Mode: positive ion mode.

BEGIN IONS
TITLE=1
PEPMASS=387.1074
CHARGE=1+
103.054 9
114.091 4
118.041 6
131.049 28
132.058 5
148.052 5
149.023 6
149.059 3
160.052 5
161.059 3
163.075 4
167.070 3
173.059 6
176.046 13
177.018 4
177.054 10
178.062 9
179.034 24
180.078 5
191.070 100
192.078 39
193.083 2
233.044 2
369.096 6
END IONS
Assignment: C20H18O8, [M+H]+: Moluccanin or an isomer (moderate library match). COc1cc(C2Oc3cc4oc(=O)ccc4cc3OC2CO)cc(OC)c1O. Compound class: Lignans, neolignans and related compounds / Coumarinolignans. Eluted at 170 s.
Assigned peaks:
- 103.054 = C8H7+
- 131.049 = C9H7O+
- 149.023 = C8H5O3+
- 149.059 = C9H9O2+
- 161.059 = C10H9O2+
- 167.070 = C9H11O3+
- 173.059 = C11H9O2+
- 176.046 = C10H8O3+•
- 177.054 = C10H9O3+
- 179.034 = C9H7O4+
- 191.070 = C11H11O3+ (C9H8O5 lost)
- 192.078 = C11H12O3+•
- 369.096 = C20H17O7+ (H2O lost)

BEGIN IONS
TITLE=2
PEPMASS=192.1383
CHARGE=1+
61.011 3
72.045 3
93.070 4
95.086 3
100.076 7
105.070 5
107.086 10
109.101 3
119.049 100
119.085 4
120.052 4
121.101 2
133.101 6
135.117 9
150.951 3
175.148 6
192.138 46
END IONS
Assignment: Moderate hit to DEET, CCN(CC)C(=O)c1cccc(C)c1; C12H17NO as [M+H]+. The formula is firmer than the structure. Belongs to Benzenoids / Benzene and substituted derivatives. Eluted at 227 s.
Assigned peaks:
- 72.045 = C3H6NO+ (C9H12 lost)
- 100.076 = C5H10NO+ (C7H8 lost)
- 119.049 = C8H7O+ (C4H11N lost)
- 192.138 = C12H18NO+ precursor

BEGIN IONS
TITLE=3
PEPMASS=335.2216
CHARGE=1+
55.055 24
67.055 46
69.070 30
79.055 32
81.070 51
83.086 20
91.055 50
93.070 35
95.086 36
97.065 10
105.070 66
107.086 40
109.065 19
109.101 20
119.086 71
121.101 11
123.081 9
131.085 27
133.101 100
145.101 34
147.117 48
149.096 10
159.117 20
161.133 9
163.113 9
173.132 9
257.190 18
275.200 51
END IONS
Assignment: Level 3: C20H30O4 | [M+H]+ | 7-hydroxy-1,4a-dimethyl-9-oxo-7-propan-2-yl-2,3,4,4b,5,6,10,10a-octahydrophenanthrene-1-carboxylic acid or isomer | C(C)(C)C1(O)C=C2C(=O)CC3C(C)(C(=O)O)CCCC3(C)C2CC1 The spectrum does not separate it from 14-deoxyandrographolide (C=C1CCC2C(C)(CO)C(O)CCC2(C)C1CCC1=CCOC1=O). (Lipids and lipid-like molecules > Prenol lipids). Eluted at 253 s.
Assigned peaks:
- 55.055 = C4H7+
- 67.055 = C5H7+
- 69.070 = C5H9+
- 79.055 = C6H7+
- 81.070 = C6H9+
- 91.055 = C7H7+
- 93.070 = C7H9+
- 95.086 = C7H11+
- 97.065 = C6H9O+
- 105.070 = C8H9+
- 107.086 = C8H11+
- 109.065 = C7H9O+
- 109.101 = C8H13+
- 119.086 = C9H11+
- 123.081 = C8H11O+
- 131.085 = C10H11+
- 149.096 = C10H13O+ (C10H18O3 lost)
- 159.117 = C12H15+ (C8H16O4 lost)
- 173.132 = C13H17+ (C7H14O4 lost)

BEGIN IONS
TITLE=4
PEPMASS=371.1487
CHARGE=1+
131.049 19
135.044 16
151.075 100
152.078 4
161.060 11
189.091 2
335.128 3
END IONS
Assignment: C21H22O6, seen as [M+H]+. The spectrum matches 4-(1,3-benzodioxol-5-ylmethyl)-3-[(3,4-dimethoxyphenyl)methyl]oxolan-2-one, COc1ccc(CC2C(=O)OCC2Cc2ccc3c(c2)OCO3)cc1OC (MSI level 2). (Lignans, neolignans and related compounds > Furanoid lignans). Eluted at 266 s.
Assigned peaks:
- 131.049 = C9H7O+
- 135.044 = C8H7O2+ methylenedioxybenzyl or methoxybenzoyl
- 151.075 = C9H11O2+ (*Cc1ccc(OC)c(OC)c1)
- 161.060 = C10H9O2+
- 189.091 = C12H13O2+ (C9H10O4 lost)
- 335.128 = C21H19O4+ (2 H2O lost)

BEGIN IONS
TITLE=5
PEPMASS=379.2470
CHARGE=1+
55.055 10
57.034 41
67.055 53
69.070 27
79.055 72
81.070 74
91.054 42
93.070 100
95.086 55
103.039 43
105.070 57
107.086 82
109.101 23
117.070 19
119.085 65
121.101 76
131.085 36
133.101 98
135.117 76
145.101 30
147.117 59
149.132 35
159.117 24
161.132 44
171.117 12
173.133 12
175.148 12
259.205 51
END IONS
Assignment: Formula C22H34O5, ion [M+H]+. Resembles 5-[5-(acetyloxymethyl)-1,2,4a-trimethyl-7-oxo-3,4,8,8a-tetrahydro-2H-naphthalen-1-yl]-3-methylpentanoic acid (C1(=O)C=C(COC(C)=O)C2(C)CCC(C)C(C)(CCC(C)CC(=O)O)C2C1) but not peak for peak; possibly an isomer. Belongs to Lipids and lipid-like molecules / Prenol lipids. Eluted at 329 s.
Assigned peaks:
- 55.055 = C4H7+
- 67.055 = C5H7+
- 69.070 = C5H9+
- 79.055 = C6H7+
- 81.070 = C6H9+
- 91.054 = C7H7+
- 93.070 = C7H9+
- 95.086 = C7H11+
- 105.070 = C8H9+
- 107.086 = C8H11+
- 109.101 = C8H13+
- 117.070 = C9H9+
- 119.085 = C9H11+
- 131.085 = C10H11+
- 159.117 = C12H15+
- 161.132 = C12H17+
- 171.117 = C13H15+
- 173.133 = C13H17+

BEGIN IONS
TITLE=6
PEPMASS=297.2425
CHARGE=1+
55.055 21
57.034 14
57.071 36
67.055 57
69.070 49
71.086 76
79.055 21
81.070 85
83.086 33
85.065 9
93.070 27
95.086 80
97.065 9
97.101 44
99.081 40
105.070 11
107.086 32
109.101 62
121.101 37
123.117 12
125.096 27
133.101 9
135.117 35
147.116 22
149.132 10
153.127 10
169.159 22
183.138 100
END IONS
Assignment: Ion C18H33O3+; neutral C18H32O3, RDBE 3; structure open. Eluted at 377 s.
Assigned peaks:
- 55.055 = C4H7+
- 57.034 = C3H5O+
- 57.071 = C4H9+
- 67.055 = C5H7+
- 69.070 = C5H9+
- 71.086 = C5H11+
- 79.055 = C6H7+
- 81.070 = C6H9+
- 83.086 = C6H11+
- 85.065 = C5H9O+
- 93.070 = C7H9+
- 95.086 = C7H11+
- 97.065 = C6H9O+
- 97.101 = C7H13+
- 99.081 = C6H11O+ (C12H22O2 lost)
- 105.070 = C8H9+ (C10H24O3 lost)
- 107.086 = C8H11+ (C10H22O3 lost)
- 109.101 = C8H13+ (C10H20O3 lost)
- 125.096 = C8H13O+ (C10H20O2 lost)
- 149.132 = C11H17+ (C7H16O3 lost)
- 153.127 = C10H17O+ (C8H16O2 lost)
- 169.159 = C11H21O+ (C7H12O2 lost)
- 183.138 = C11H19O2+ (C7H14O lost)

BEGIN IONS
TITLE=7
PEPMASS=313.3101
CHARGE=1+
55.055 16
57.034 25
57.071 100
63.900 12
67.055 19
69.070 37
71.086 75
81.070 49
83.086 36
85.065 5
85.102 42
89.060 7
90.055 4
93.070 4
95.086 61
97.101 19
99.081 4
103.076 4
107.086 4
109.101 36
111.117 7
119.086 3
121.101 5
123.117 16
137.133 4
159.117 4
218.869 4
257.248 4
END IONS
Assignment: [M+H]+ of C20H40O2. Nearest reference: FA 20:0; the fit is partial. Class: fatty acid. Eluted at 436 s.
Assigned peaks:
- 55.055 = C4H7+
- 57.071 = C4H9+
- 69.070 = C5H9+
- 71.086 = C5H11+
- 81.070 = C6H9+
- 83.086 = C6H11+
- 85.102 = C6H13+
- 95.086 = C7H11+
- 97.101 = C7H13+
- 103.076 = C5H11O2+

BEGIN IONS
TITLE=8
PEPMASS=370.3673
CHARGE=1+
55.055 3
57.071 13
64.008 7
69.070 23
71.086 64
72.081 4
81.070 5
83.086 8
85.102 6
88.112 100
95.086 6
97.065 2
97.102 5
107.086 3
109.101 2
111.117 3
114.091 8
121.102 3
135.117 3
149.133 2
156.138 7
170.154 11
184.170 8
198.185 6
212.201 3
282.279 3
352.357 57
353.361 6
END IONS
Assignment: Formula C23H47NO2, ion [M+H]+. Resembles 3-hydroxyoctadecanoyl amylamine (CCCCCCCCCCCCCCCC(O)CC(=O)NCCCCC) but not peak for peak; possibly an isomer. Chain, branch and double-bond positions are not determined. Eluted at 486 s.
Assigned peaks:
- 55.055 = C4H7+
- 57.071 = C4H9+
- 69.070 = C5H9+
- 71.086 = C5H11+
- 81.070 = C6H9+
- 83.086 = C6H11+
- 85.102 = C6H13+
- 88.112 = C5H14N+
- 95.086 = C7H11+
- 97.102 = C7H13+
- 109.101 = C8H13+
- 111.117 = C8H15+
- 114.091 = C6H12NO+
- 156.138 = C9H18NO+
- 170.154 = C10H20NO+
- 184.170 = C11H22NO+ (C12H26O lost)
- 198.185 = C12H24NO+ (C11H24O lost)
- 212.201 = C13H26NO+ (C10H22O lost)
- 282.279 = C18H36NO+ (C5H12O lost)
- 352.357 = C23H46NO+ (H2O lost)

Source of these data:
Sample origin: Euphorbiaceae
Mass spectrometer: Q-Exactive Plus
Preparation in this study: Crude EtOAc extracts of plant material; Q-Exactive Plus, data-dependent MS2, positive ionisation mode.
Setting: New Caledonia
Method: Q-Exactive Plus, ddMS2, positive mode
Material: plant crude extract
Extract: ethyl acetate
Data set: New Caledonian Euphorbiaceae part1
Keywords: euphorbiaceae, new-caledonia
MassIVE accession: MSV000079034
